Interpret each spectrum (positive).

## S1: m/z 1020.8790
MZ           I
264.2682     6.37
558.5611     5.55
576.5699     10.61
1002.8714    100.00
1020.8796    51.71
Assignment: Ion C62H118NO9+, likely [M+H]+ of C62H117NO9; structure open. Likely class: Sphingolipids. Elutes at 9.6 min.
Structure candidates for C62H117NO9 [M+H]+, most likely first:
- 0.09 CCCCCCC=CCCCCCCCCCC(=O)OC1C(OCC(NC(=O)CCCCCCCCCCCCCCCCCCC)C(O)C=CCCCCCCCCCCCCC)OC(CO)C(O)C1O (in silico)
- 0.05 CCCCCCCCC=CCCCCCCCC(=O)OCC1OC(OCC(NC(=O)CCCCCCCCCCCCCCCCCCC)C(O)C=CCCCCCCCCCCCCC)C(O)C(O)C1O (in silico)
- 0.86 none of these
Fragment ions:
- 264.2682: C18H34N+
- 576.5699: C38H74NO2+
- 1002.8714: C62H116NO8+ (loss of H2O)
- 1020.8796: C62H118NO9+ (precursor)

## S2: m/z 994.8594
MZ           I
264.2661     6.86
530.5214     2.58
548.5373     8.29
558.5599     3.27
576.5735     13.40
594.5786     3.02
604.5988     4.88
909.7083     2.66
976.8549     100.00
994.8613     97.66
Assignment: Ion C60H116NO9+, likely [M+H]+ of C60H115NO9; structure open. Elutes at 9.7 min.
Structure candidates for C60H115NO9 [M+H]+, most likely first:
- 0.17 CCCCCCCCCCCCCC=CC(O)C(COC1OC(CO)C(O)C(O)C1OC(=O)CCCCCCCCCCCCCCC)NC(=O)CCCCCCCCCCCCCCCCCCC (in silico)
- 0.04 CCCCCCCCCCCCCC=CC(O)C(COC1OC(COC(=O)CCCCCCCCCCCCCCC)C(O)C(O)C1O)NC(=O)CCCCCCCCCCCCCCCCCCC (in silico)
- 0.79 none of these
Fragment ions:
- 548.5373: C36H70NO2+
- 576.5735: C38H74NO2+
- 604.5988: C40H78NO2+
- 976.8549: C60H114NO8+ (loss of H2O)
- 994.8613: C60H116NO9+ (precursor)

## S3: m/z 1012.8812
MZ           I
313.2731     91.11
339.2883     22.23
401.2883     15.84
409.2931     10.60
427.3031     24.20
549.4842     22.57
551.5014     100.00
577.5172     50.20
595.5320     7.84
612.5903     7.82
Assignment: No confident match or formula. Elutes at 9.7 min.

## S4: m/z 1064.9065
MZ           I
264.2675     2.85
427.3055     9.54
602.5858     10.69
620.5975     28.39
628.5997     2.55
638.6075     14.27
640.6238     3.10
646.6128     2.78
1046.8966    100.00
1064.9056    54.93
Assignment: Ion C64H122NO10+, likely [M+H]+ of C64H121NO10; structure open. Likely class: Sphingolipids. Elutes at 9.8 min.
Structure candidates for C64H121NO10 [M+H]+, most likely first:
- 0.29 CCCCCCC=CCCCCCCCCCC(=O)OC1C(OCC(NC(=O)C(O)CCCCCCCCCCCCCCCCCCCC)C(O)C=CCCCCCCCCCCCCC)OC(CO)C(O)C1O
- 0.71 none of these
Fragment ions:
- 427.3055: C24H43O6+
- 602.5858: C40H76NO2+
- 620.5975: C40H78NO3+
- 638.6075: C40H80NO4+
- 1046.8966: C64H120NO9+ (loss of H2O)
- 1064.9056: C64H122NO10+ (precursor)

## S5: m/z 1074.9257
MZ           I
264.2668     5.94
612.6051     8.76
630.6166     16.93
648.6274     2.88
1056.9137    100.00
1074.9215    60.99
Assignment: Ion C66H124NO9+, likely [M+H]+ of C66H123NO9; structure open. Elutes at 9.9 min.
Structure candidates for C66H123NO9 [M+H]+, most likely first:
- 0.17 CCCCCCC=CCCCCCCCCCC(=O)OC1C(OCC(NC(=O)CCCCCCCCCCCCCC=CCCCCCCCC)C(O)C=CCCCCCCCCCCCCC)OC(CO)C(O)C1O (in silico)
- 0.83 none of these
Fragment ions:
- 264.2668: C18H34N+
- 612.6051: C42H78NO+
- 630.6166: C42H80NO2+
- 1056.9137: C66H122NO8+ (loss of H2O)
- 1074.9215: C66H124NO9+ (precursor)

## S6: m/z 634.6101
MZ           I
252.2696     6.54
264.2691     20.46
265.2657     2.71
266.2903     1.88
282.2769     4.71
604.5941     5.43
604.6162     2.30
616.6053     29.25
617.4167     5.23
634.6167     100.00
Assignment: Lipid: Cer 18:1;O2/23:1 (C41H79NO3, [M+H]+). Elutes at 9.9 min.
Fragment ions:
- 252.2696: C17H34N+
- 264.2691: C18H34N+
- 282.2769: C18H36NO+
- 616.6053: C41H78NO2+ (loss of H2O)
- 634.6167: C41H80NO3+ (precursor)

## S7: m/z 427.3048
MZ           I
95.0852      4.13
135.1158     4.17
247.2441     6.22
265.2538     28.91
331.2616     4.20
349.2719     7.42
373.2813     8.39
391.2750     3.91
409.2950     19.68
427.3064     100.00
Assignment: Tentative composition C24H43O6+. Elutes at 10.0 min.
Fragment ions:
- 95.0852: C7H11+
- 135.1158: C10H15+
- 265.2538: C18H33O+
- 331.2616: C22H35O2+ (loss of C2H8O4)
- 349.2719: C22H37O3+ (loss of C2H6O3)
- 409.2950: C24H41O5+ (loss of H2O)
- 427.3064: C24H43O6+ (precursor)

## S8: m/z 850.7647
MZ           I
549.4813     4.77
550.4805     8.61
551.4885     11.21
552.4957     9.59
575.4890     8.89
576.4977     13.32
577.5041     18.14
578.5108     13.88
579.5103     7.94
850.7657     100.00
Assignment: No confident match or formula. Elutes at 10.2 min.

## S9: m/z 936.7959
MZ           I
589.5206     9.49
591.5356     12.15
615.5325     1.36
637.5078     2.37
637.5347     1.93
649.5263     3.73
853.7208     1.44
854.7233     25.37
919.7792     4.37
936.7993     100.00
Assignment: Composition C60H106NO6+; not identified further. Likely class: Glycerolipids. Elutes at 10.4 min.
Fragment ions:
- 591.5356: C38H71O4+
- 615.5325: C40H71O4+
- 637.5347: C39H73O6+
- 649.5263: C39H71NO6+•
- 853.7208: C55H97O6+ (loss of C5H9N)
- 854.7233: C54H96NO6+ (loss of C6H10)
- 919.7792: C60H103O6+ (loss of NH3)
- 936.7993: C60H106NO6+ (precursor)

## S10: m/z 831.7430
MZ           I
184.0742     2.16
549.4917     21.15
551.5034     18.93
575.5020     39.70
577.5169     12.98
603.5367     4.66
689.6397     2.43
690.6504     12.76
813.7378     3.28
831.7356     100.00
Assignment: Ion C53H99O6+, likely [M+H]+ of C53H98O6; structure open. Likely class: Glycerolipids. Elutes at 10.4 min.
Fragment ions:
- 551.5034: C35H67O4+
- 575.5020: C37H67O4+
- 577.5169: C37H69O4+
- 603.5367: C39H71O4+
- 689.6397: C45H85O4+
- 831.7356: C53H99O6+ (precursor)

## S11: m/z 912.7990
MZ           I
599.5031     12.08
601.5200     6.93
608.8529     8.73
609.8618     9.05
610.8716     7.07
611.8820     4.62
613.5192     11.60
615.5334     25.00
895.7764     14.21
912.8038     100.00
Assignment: [M+NH4]+ of TG 55:5, C58H102O6 (rule-based lipid annotation). Elutes at 10.4 min.
Fragment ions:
- 599.5031: C39H67O4+
- 601.5200: C39H69O4+
- 613.5192: C40H69O4+
- 615.5334: C40H71O4+
- 895.7764: C58H103O6+ (loss of NH3)
- 912.8038: C58H106NO6+ (precursor)

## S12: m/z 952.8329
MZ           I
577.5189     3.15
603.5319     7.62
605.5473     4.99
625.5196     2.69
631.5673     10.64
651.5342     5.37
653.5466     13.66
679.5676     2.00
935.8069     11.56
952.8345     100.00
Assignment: Composition C61H110NO6+; not identified further. Likely class: Glycerolipids. Elutes at 10.6 min.
Fragment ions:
- 577.5189: C37H69O4+
- 603.5319: C39H71O4+
- 605.5473: C39H73O4+
- 625.5196: C41H69O4+
- 651.5342: C43H71O4+
- 653.5466: C43H73O4+
- 679.5676: C45H75O4+
- 935.8069: C61H107O6+ (loss of NH3)
- 952.8345: C61H110NO6+ (precursor)

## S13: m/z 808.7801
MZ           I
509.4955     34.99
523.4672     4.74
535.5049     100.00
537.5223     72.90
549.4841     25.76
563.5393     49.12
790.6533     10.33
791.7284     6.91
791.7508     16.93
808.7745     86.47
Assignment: Ion C51H102NO5+, likely [M+NH4]+ of C51H98O5; structure open. Elutes at 10.7 min.
Fragment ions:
- 535.5049: C35H67O3+
- 537.5223: C35H69O3+
- 563.5393: C37H71O3+
- 791.7508: C51H99O5+ (loss of NH3)
- 808.7745: C51H102NO5+ (precursor)

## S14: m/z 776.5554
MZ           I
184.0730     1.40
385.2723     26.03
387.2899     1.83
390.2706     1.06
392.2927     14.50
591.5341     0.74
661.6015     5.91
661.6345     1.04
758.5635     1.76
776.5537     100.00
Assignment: Composition C45H79NO7P+; not identified further. Elutes at 10.8 min.
Fragment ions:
- 184.0730: C5H15NO4P+
- 387.2899: C25H39O3+
- 661.6015: C42H79NO4+•
- 776.5537: C45H79NO7P+ (precursor)

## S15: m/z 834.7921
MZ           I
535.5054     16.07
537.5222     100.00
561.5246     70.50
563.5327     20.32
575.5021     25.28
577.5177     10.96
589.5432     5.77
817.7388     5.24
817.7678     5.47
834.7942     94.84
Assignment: Ion C53H104NO5+, likely [M+NH4]+ of C53H100O5; structure open. Likely class: Glycerolipids. Elutes at 10.8 min.
Fragment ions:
- 535.5054: C35H67O3+
- 537.5222: C35H69O3+
- 561.5246: C37H69O3+
- 577.5177: C37H69O4+
- 817.7678: C53H101O5+ (loss of NH3)
- 834.7942: C53H104NO5+ (precursor)

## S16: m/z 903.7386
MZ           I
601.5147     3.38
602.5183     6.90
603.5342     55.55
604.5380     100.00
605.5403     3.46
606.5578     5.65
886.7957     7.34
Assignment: Tentative composition C57H100NaO6+. Elutes at 11.1 min.

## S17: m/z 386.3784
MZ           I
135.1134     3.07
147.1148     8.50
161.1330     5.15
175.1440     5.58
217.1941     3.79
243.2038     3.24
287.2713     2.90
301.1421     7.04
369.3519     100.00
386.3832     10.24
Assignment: Composition C27H48N+; not identified further. Likely class: Steroids and steroid derivatives. Elutes at 11.2 min.
Fragment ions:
- 161.1330: C12H17+
- 369.3519: C27H45+ (loss of NH3)

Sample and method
Organism or sample type: Mus musculus
Time: 24 weeks of age
Treatment: high-fat diet, diet reversed to control
Strain: C57BL/6
Material: sciatic nerve
Title: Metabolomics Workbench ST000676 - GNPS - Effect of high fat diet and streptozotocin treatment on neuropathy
